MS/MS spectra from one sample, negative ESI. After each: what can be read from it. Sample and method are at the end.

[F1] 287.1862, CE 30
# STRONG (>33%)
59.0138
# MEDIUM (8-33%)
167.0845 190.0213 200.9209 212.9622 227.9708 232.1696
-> Composition C15H27O5-; not identified further. Confidence 0.95. Eluted at 35 s.
Peak formulas, by exact mass: m/z 59.0138 C2H3O2-

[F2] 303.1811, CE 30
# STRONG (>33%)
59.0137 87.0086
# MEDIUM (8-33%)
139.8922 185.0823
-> Composition C15H27O6-; not identified further. Confidence 0.92. Eluted at 35 s.
Peak formulas, by exact mass: m/z 59.0137 C2H3O2- | m/z 87.0086 C3H3O3- | m/z 185.0823 C9H13O4-

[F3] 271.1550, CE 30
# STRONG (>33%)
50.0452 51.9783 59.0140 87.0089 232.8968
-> Composition C14H23O5-; not identified further. Confidence 0.91. Eluted at 36 s.
Peak formulas, by exact mass: m/z 59.0140 C2H3O2- | m/z 87.0089 C3H3O3-

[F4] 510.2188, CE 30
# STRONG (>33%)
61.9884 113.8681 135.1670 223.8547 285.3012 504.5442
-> No confident match or formula. Eluted at 37 s.

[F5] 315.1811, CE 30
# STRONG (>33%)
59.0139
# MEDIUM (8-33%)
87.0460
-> Composition C16H27O6-; not identified further. Confidence 0.95. Eluted at 38 s.
Peak formulas, by exact mass: m/z 59.0139 C2H3O2- | m/z 87.0460 C4H7O2-

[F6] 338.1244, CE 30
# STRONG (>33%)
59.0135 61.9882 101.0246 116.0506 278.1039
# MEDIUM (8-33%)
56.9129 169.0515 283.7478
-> Composition C16H20NO7-; not identified further. Confidence 0.96. Eluted at 39 s.
Peak formulas, by exact mass: m/z 59.0135 C2H3O2- | m/z 101.0246 C4H5O3- | m/z 116.0506 C8H6N- | m/z 169.0515 C8H9O4- | m/z 278.1039 C14H16NO5- (C2H4O2 lost)

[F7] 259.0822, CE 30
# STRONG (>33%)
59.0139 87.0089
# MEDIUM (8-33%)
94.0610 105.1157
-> Composition C11H15O7-; not identified further. Confidence 0.92. Eluted at 40 s.
Peak formulas, by exact mass: m/z 59.0139 C2H3O2- | m/z 87.0089 C3H3O3-

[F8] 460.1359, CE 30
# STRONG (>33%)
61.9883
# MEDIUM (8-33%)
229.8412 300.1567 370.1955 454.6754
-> Not annotated. Eluted at 40 s.

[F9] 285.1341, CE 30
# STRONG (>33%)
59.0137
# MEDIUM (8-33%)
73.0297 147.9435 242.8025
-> Composition C14H21O6-; not identified further. Confidence 0.90. Eluted at 41 s.
Peak formulas, by exact mass: m/z 59.0137 C2H3O2- | m/z 73.0297 C3H5O2-

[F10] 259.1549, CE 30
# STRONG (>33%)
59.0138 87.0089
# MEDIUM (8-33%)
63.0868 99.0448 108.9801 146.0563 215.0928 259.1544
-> Composition C13H23O5-; not identified further. Confidence 1.00. Eluted at 41 s.
Peak formulas, by exact mass: m/z 59.0138 C2H3O2- | m/z 87.0089 C3H3O3- | m/z 99.0448 C5H7O2- | m/z 215.0928 C10H15O5- (C3H8 lost) | m/z 259.1544 C13H23O5- (precursor)

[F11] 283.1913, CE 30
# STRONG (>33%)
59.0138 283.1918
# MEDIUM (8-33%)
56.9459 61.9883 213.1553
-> Composition C16H27O4-; not identified further. Confidence 0.92. Eluted at 41 s.
Peak formulas, by exact mass: m/z 59.0138 C2H3O2- | m/z 283.1918 C16H27O4- (precursor)

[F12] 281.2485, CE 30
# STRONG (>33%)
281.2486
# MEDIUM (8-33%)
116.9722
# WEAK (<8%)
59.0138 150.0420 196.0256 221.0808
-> Unassigned. Eluted at 43 s.

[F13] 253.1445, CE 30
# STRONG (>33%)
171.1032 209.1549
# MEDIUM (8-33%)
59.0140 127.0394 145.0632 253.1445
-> Composition C14H21O4-; not identified further. Confidence 0.99. Eluted at 44 s.
Structure candidates for C14H22O4 [M-H]-, most likely first: C=C1C(=O)OC(CCCCCCCC)C1C(=O)O (0.08) | none of these (0.92)
Peak formulas, by exact mass: m/z 59.0140 C2H3O2- | m/z 127.0394 C6H7O3- | m/z 171.1032 C9H15O3- (C5H6O lost) | m/z 209.1549 C13H21O2- (CO2 lost) | m/z 253.1445 C14H21O4- (precursor)

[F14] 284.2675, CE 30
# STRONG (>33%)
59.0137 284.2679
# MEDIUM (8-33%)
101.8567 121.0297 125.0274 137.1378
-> Unknown. Eluted at 45 s.

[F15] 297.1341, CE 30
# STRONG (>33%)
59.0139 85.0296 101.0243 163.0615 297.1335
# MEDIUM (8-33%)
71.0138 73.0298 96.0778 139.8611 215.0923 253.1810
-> Composition C15H21O6-; not identified further. Confidence 1.00. Eluted at 46 s.
Peak formulas, by exact mass: m/z 59.0139 C2H3O2- | m/z 71.0138 C3H3O2- | m/z 73.0298 C3H5O2- | m/z 85.0296 C4H5O2- | m/z 101.0243 C4H5O3- | m/z 163.0615 C6H11O5- | m/z 215.0923 C10H15O5- (C5H6O lost) | m/z 297.1335 C15H21O6- (precursor)

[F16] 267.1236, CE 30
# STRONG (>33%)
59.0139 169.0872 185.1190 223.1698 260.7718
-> Composition C14H19O5-; not identified further. Confidence 0.95. Eluted at 46 s.
Peak formulas, by exact mass: m/z 59.0139 C2H3O2- | m/z 169.0872 C9H13O3- (C5H6O2 lost) | m/z 185.1190 C10H17O3- (C4H2O2 lost)

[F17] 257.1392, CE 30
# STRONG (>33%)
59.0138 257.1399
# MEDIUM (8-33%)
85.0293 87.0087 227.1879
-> Composition C13H21O5-; not identified further. Confidence 0.99. Eluted at 47 s.
Peak formulas, by exact mass: m/z 59.0138 C2H3O2- | m/z 85.0293 C4H5O2- | m/z 87.0087 C3H3O3- | m/z 257.1399 C13H21O5- (precursor)

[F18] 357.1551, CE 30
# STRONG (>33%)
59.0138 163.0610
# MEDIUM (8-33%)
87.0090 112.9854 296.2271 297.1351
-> Tentative composition C17H25O8-. Confidence 0.67. Eluted at 47 s.
Peak formulas, by exact mass: m/z 59.0138 C2H3O2- | m/z 87.0090 C3H3O3- | m/z 163.0610 C6H11O5- | m/z 297.1351 C15H21O6- (C2H4O2 lost)

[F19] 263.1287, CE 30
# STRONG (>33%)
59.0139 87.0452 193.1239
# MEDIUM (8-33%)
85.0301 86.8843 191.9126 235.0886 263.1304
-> Composition C15H19O4-; not identified further. Confidence 0.99. Eluted at 47 s.
Peak formulas, by exact mass: m/z 59.0139 C2H3O2- | m/z 85.0301 C4H5O2- | m/z 87.0452 C4H7O2- | m/z 193.1239 C12H17O2- (C3H2O2 lost) | m/z 263.1304 C15H19O4- (precursor)

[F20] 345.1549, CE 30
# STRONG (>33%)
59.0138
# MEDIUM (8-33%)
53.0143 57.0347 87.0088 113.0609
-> Composition C16H25O8-; not identified further. Confidence 0.97. Eluted at 47 s.
Peak formulas, by exact mass: m/z 57.0347 C3H5O- | m/z 59.0138 C2H3O2- | m/z 87.0088 C3H3O3- | m/z 113.0609 C6H9O2-

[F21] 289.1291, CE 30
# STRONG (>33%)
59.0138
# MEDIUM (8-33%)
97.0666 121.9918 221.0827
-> Composition C13H21O7-; not identified further. Confidence 0.96. Eluted at 48 s.
Peak formulas, by exact mass: m/z 59.0138 C2H3O2- | m/z 97.0666 C6H9O- | m/z 221.0827 C12H13O4- (CH8O3 lost)

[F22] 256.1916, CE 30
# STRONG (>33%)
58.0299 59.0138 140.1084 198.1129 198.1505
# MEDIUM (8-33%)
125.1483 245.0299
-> Composition C14H26NO3-; not identified further. Confidence 0.91. Eluted at 48 s.
Peak formulas, by exact mass: m/z 58.0299 C2H4NO- | m/z 59.0138 C2H3O2- | m/z 140.1084 C8H14NO- | m/z 198.1129 C10H16NO3- (C4H10 lost) | m/z 198.1505 C11H20NO2- (C3H6O lost)

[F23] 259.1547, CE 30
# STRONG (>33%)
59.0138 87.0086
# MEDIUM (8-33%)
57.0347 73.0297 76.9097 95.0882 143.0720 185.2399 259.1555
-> Composition C13H23O5-; not identified further. Confidence 1.00. Eluted at 48 s.
Peak formulas, by exact mass: m/z 57.0347 C3H5O- | m/z 59.0138 C2H3O2- | m/z 73.0297 C3H5O2- | m/z 87.0086 C3H3O3- | m/z 143.0720 C7H11O3- | m/z 259.1555 C13H23O5- (precursor)

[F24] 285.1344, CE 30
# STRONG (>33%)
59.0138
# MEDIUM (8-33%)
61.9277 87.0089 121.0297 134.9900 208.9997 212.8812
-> Composition C14H21O6-; not identified further. Confidence 0.99. Eluted at 49 s.
Peak formulas, by exact mass: m/z 59.0138 C2H3O2- | m/z 87.0089 C3H3O3- | m/z 121.0297 C7H5O2-

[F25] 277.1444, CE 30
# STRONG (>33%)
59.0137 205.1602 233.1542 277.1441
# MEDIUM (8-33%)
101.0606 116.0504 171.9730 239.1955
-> Ion C16H21O4-, likely [M-H]- of C16H22O4; structure open. Confidence 0.91. Eluted at 49 s.
Structure candidates for C16H22O4 [M-H]-, most likely first: CC1(C)CCCC2(C)C3C(=CCC12)C(=O)OC3OC=O (0.11) | Octyl hydrogen phthalate, CCCCCCCCOC(=O)c1ccccc1C(=O)O (0.03) | CC1=C(C(=O)C(=O)O)C(C)(C=O)CC2CC(C)(C)CC12 (0.03) | none of these (0.83)
Peak formulas, by exact mass: m/z 59.0137 C2H3O2- | m/z 101.0606 C5H9O2- | m/z 205.1602 C14H21O- (C2O3 lost) | m/z 233.1542 C15H21O2- (CO2 lost) | m/z 277.1441 C16H21O4- (precursor)

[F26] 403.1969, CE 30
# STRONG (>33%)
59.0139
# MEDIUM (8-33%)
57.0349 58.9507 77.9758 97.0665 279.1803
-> Composition C19H31O9-; not identified further. Confidence 1.00. Eluted at 49 s.
Peak formulas, by exact mass: m/z 57.0349 C3H5O- | m/z 59.0139 C2H3O2- | m/z 97.0665 C6H9O- | m/z 279.1803 C13H27O6-

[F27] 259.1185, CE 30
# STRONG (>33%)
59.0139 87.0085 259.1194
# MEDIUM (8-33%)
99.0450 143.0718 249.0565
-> Composition C12H19O6-; not identified further. Confidence 1.00. Eluted at 50 s.
Peak formulas, by exact mass: m/z 59.0139 C2H3O2- | m/z 87.0085 C3H3O3- | m/z 99.0450 C5H7O2- | m/z 143.0718 C7H11O3- | m/z 259.1194 C12H19O6- (precursor)

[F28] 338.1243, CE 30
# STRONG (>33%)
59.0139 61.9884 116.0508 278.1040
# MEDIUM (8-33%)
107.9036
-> Composition C16H20NO7-; not identified further. Confidence 0.90. Eluted at 50 s.
Peak formulas, by exact mass: m/z 59.0139 C2H3O2- | m/z 116.0508 C8H6N- | m/z 278.1040 C14H16NO5- (C2H4O2 lost)

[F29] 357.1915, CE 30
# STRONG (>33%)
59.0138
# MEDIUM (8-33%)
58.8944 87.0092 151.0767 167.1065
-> Composition C18H29O7-; not identified further. Confidence 0.90. Eluted at 52 s.
Peak formulas, by exact mass: m/z 59.0138 C2H3O2- | m/z 87.0092 C3H3O3- | m/z 151.0767 C9H11O2-

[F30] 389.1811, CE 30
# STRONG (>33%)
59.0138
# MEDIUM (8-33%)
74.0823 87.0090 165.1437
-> Composition C18H29O9-; not identified further. Confidence 0.95. Eluted at 52 s.
Peak formulas, by exact mass: m/z 59.0138 C2H3O2- | m/z 87.0090 C3H3O3-

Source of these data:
Organism: Caenorhabditis elegans
Mass spectrometer: Thermo Orbitrap ID-X Tribrid
Preparation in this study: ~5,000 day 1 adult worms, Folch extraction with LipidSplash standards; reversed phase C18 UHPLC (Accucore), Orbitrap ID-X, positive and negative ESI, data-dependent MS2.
Material: whole worms (day 1 adults)
Genotype: osm-8(dr170) mutant
Medium: NGM plates with OP50, 51 mM NaCl
Time: day 1 adult
Method: negative mode lipidomics, C18
Project: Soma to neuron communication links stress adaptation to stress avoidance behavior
